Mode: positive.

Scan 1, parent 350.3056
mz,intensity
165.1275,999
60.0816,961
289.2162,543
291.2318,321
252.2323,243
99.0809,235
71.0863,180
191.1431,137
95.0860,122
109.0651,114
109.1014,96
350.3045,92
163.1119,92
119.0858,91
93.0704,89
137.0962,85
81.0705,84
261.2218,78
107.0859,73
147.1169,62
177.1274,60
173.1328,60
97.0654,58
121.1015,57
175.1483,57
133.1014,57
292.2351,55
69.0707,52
Ion formula probably C22H40NO2+. RT 335 s.
Peaks: 60.0816 = C3H10N+; 69.0707 = C5H9+; 71.0863 = C5H11+; 81.0705 = C6H9+; 93.0704 = C7H9+; 95.0860 = C7H11+; 97.0654 = C6H9O+; 99.0809 = C6H11O+; 107.0859 = C8H11+; 109.0651 = C7H9O+; 109.1014 = C8H13+; 119.0858 = C9H11+; 121.1015 = C9H13+; 133.1014 = C10H13+; 137.0962 = C9H13O+; 147.1169 = C11H15+; 163.1119 = C11H15O+; 165.1275 = C11H17O+; 173.1328 = C13H17+; 175.1483 = C13H19+; 177.1274 = C12H17O+; 191.1431 = C13H19O+; 252.2323 = C16H30NO+ (C6H10O lost); 261.2218 = C18H29O+ (C4H11NO lost); 291.2318 = C19H31O2+ (C3H9N lost); 350.3045 = C22H40NO2+ (precursor)

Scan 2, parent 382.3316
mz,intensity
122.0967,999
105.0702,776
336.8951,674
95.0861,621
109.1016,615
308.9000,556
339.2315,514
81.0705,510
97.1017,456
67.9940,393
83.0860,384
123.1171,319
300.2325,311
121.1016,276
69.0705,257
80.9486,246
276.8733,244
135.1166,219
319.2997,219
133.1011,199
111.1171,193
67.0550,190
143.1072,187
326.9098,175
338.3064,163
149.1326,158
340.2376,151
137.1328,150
The ion is C23H44NO3+. RT 339 s.
Peaks: 67.0550 = C5H7+; 69.0705 = C5H9+; 81.0705 = C6H9+; 83.0860 = C6H11+; 95.0861 = C7H11+; 97.1017 = C7H13+; 105.0702 = C8H9+; 109.1016 = C8H13+; 111.1171 = C8H15+; 121.1016 = C9H13+; 123.1171 = C9H15+; 133.1011 = C10H13+; 135.1166 = C10H15+; 137.1328 = C10H17+; 143.1072 = C8H15O2+; 149.1326 = C11H17+; 319.2997 = C22H39O+ (CH5NO2 lost); 338.3064 = C21H40NO2+ (C2H4O lost)

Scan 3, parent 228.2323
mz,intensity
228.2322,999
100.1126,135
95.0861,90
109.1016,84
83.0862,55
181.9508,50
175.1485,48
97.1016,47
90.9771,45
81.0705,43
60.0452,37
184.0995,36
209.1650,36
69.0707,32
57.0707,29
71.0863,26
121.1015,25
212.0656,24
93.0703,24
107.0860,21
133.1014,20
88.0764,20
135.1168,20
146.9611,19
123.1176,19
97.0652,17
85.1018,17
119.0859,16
The ion is C14H30NO+. RT 312 s.
Possible structures for C14H29NO [M+H]+ (probability): Tetradecanamide, CCCCCCCCCCCCCC(N)=O: 26%; other: 74%
Peaks: 57.0707 = C4H9+; 60.0452 = C2H6NO+; 69.0707 = C5H9+; 71.0863 = C5H11+; 81.0705 = C6H9+; 83.0862 = C6H11+; 85.1018 = C6H13+; 88.0764 = C4H10NO+; 93.0703 = C7H9+; 95.0861 = C7H11+; 97.0652 = C6H9O+; 97.1016 = C7H13+; 100.1126 = C6H14N+; 107.0860 = C8H11+; 109.1016 = C8H13+; 121.1015 = C9H13+; 123.1176 = C9H15+; 228.2322 = C14H30NO+ (precursor)

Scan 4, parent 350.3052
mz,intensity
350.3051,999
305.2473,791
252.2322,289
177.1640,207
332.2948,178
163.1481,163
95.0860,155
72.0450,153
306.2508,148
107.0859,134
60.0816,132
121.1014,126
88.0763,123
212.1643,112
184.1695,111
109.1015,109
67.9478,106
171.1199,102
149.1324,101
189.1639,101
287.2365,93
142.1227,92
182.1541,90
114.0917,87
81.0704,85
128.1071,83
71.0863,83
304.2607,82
The ion is C22H40NO2+. RT 358 s.
Peaks: 60.0816 = C3H10N+; 71.0863 = C5H11+; 72.0450 = C3H6NO+; 81.0704 = C6H9+; 88.0763 = C4H10NO+; 95.0860 = C7H11+; 107.0859 = C8H11+; 109.1015 = C8H13+; 114.0917 = C6H12NO+; 121.1014 = C9H13+; 128.1071 = C7H14NO+; 142.1227 = C8H16NO+; 149.1324 = C11H17+; 163.1481 = C12H19+; 177.1640 = C13H21+; 182.1541 = C11H20NO+; 184.1695 = C11H22NO+; 189.1639 = C14H21+; 212.1643 = C12H22NO2+; 252.2322 = C16H30NO+ (C6H10O lost); 305.2473 = C20H33O2+ (C2H7N lost); 332.2948 = C22H38NO+ (H2O lost); 350.3051 = C22H40NO2+ (precursor)

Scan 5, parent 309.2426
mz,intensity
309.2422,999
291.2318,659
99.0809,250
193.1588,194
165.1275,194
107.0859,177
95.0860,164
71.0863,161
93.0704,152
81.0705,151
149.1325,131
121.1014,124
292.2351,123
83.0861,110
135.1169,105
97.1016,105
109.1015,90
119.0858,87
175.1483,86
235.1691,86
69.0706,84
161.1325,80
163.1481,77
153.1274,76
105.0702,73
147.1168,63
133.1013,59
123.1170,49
The ion is C19H33O3+. RT 330 s.
Peaks: 69.0706 = C5H9+; 71.0863 = C5H11+; 81.0705 = C6H9+; 83.0861 = C6H11+; 93.0704 = C7H9+; 95.0860 = C7H11+; 97.1016 = C7H13+; 99.0809 = C6H11O+; 105.0702 = C8H9+; 107.0859 = C8H11+; 109.1015 = C8H13+; 119.0858 = C9H11+; 121.1014 = C9H13+; 123.1170 = C9H15+; 133.1013 = C10H13+; 135.1169 = C10H15+; 147.1168 = C11H15+; 149.1325 = C11H17+; 153.1274 = C10H17O+; 161.1325 = C12H17+; 163.1481 = C12H19+; 165.1275 = C11H17O+; 175.1483 = C13H19+; 193.1588 = C13H21O+; 235.1691 = C15H23O2+ (C4H10O lost); 291.2318 = C19H31O2+ (H2O lost); 309.2422 = C19H33O3+ (precursor)

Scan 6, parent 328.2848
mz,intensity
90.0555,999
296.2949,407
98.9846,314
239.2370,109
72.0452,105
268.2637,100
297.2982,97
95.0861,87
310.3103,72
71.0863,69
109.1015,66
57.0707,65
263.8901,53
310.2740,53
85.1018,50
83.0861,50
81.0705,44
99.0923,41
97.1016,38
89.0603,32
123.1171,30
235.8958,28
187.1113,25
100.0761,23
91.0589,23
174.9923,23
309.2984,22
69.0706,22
Ion C19H38NO3+, likely [M+H]+ of C19H37NO3; structure open. RT 319 s.
Possible structures for C19H37NO3 [M+H]+ (probability): Ala-C16:0, CCCCCCCCCCCCCCCC(=O)NC(C)C(=O)O: 10%; other: 90%
Peaks: 57.0707 = C4H9+; 71.0863 = C5H11+; 72.0452 = C3H6NO+; 81.0705 = C6H9+; 83.0861 = C6H11+; 85.1018 = C6H13+; 90.0555 = C3H8NO2+; 95.0861 = C7H11+; 109.1015 = C8H13+; 239.2370 = C16H31O+ (C3H7NO2 lost); 268.2637 = C17H34NO+ (C2H4O2 lost); 310.2740 = C19H36NO2+ (H2O lost)

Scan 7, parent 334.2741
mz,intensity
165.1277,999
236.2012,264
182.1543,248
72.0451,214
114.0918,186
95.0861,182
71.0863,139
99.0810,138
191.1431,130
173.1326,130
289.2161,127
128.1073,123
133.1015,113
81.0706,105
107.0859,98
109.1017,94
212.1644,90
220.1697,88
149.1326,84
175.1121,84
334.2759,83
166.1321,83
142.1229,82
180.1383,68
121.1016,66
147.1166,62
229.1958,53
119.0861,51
Ion formula probably C21H36NO2+. RT 327 s.
Peaks: 71.0863 = C5H11+; 72.0451 = C3H6NO+; 81.0706 = C6H9+; 95.0861 = C7H11+; 99.0810 = C6H11O+; 107.0859 = C8H11+; 109.1017 = C8H13+; 114.0918 = C6H12NO+; 119.0861 = C9H11+; 121.1016 = C9H13+; 128.1073 = C7H14NO+; 133.1015 = C10H13+; 142.1229 = C8H16NO+; 147.1166 = C11H15+; 149.1326 = C11H17+; 165.1277 = C11H17O+; 173.1326 = C13H17+; 175.1121 = C12H15O+; 180.1383 = C11H18NO+; 182.1543 = C11H20NO+; 191.1431 = C13H19O+; 212.1644 = C12H22NO2+; 220.1697 = C14H22NO+; 229.1958 = C17H25+; 236.2012 = C15H26NO+ (C6H10O lost); 289.2161 = C19H29O2+ (C2H7N lost); 334.2759 = C21H36NO2+ (precursor)

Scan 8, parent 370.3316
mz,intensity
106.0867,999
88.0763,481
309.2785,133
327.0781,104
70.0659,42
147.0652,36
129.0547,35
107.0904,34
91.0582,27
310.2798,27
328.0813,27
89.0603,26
Level 3: C22H43NO3 | [M+H]+ | FA 18:1 amide of diethanolamine or isomer. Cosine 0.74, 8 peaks. RT 322 s.
Peaks: 70.0659 = C4H8N+; 88.0763 = C4H10NO+; 106.0867 = C4H12NO2+; 309.2785 = C20H37O2+ (C2H7NO lost)

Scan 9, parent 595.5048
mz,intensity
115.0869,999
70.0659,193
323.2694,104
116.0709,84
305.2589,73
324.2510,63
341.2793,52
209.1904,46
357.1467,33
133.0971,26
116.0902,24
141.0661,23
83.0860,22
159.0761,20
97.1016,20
Ion C35H67N2O5+, likely [M+H]+ of C35H66N2O5; structure open. RT 323 s.
Possible structures for C35H66N2O5 [M+H]+ (probability): CCCCCCC=CCCCCCCCC(=O)OC(CCCCCC)CCCCCCC(=O)NC(CCCN)C(=O)O: 45%; CCCCC=CCCCCCCCC(=O)OC(CCCCCCCC)CCCCCCC(=O)NC(CCCN)C(=O)O: 7%; other: 48%
Peaks: 70.0659 = C4H8N+; 115.0869 = C5H11N2O+; 116.0709 = C5H10NO2+; 209.1904 = C14H25O+; 305.2589 = C19H33N2O+; 323.2694 = C19H35N2O2+

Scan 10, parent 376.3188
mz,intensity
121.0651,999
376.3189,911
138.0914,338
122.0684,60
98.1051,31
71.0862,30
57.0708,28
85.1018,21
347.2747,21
The ion is C22H43NNaO2+. This ion alone may not settle the call. RT 344 s.
Peaks: 121.0651 = C8H9O+; 138.0914 = C8H12NO+; 376.3189 = C22H43NNaO2+ (precursor)

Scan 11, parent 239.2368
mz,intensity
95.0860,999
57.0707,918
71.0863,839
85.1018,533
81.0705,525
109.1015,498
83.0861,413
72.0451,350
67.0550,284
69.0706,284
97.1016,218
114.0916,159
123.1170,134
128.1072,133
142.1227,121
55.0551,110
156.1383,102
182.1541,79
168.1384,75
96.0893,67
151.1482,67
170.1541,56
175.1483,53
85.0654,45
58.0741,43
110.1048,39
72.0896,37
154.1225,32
The ion is C16H31O+. RT 343 s.
Peaks: 55.0551 = C4H7+; 57.0707 = C4H9+; 67.0550 = C5H7+; 69.0706 = C5H9+; 71.0863 = C5H11+; 81.0705 = C6H9+; 83.0861 = C6H11+; 85.0654 = C5H9O+; 85.1018 = C6H13+; 95.0860 = C7H11+; 97.1016 = C7H13+; 109.1015 = C8H13+; 123.1170 = C9H15+; 151.1482 = C11H19+ (C5H12O lost)

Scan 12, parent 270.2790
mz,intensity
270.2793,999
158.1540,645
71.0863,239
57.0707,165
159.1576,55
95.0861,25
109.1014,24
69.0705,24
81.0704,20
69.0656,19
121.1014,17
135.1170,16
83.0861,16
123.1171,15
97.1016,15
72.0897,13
Ion C17H36NO+, likely [M+H]+ of C17H35NO; structure open. RT 342 s.
Possible structures for C17H35NO [M+H]+ (probability): N,N-bis(2-ethylhexyl)formamide, CCCCC(CC)CN(C=O)CC(CC)CCCC: 28%; N,N-dioctylformamide, CCCCCCCCN(C=O)CCCCCCCC: 6%; N-octylnonanamide, CCCCCCCCNC(=O)CCCCCCCC: 4%; other: 62%
Peaks: 57.0707 = C4H9+; 71.0863 = C5H11+; 158.1540 = C9H20NO+; 270.2793 = C17H36NO+ (precursor)

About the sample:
Organism or sample type: Mus musculus
Mass spectrometer: Q Exactive Plus
Strain: Neuro-2a
Treatment: imidacloprid
Material: cells
Project: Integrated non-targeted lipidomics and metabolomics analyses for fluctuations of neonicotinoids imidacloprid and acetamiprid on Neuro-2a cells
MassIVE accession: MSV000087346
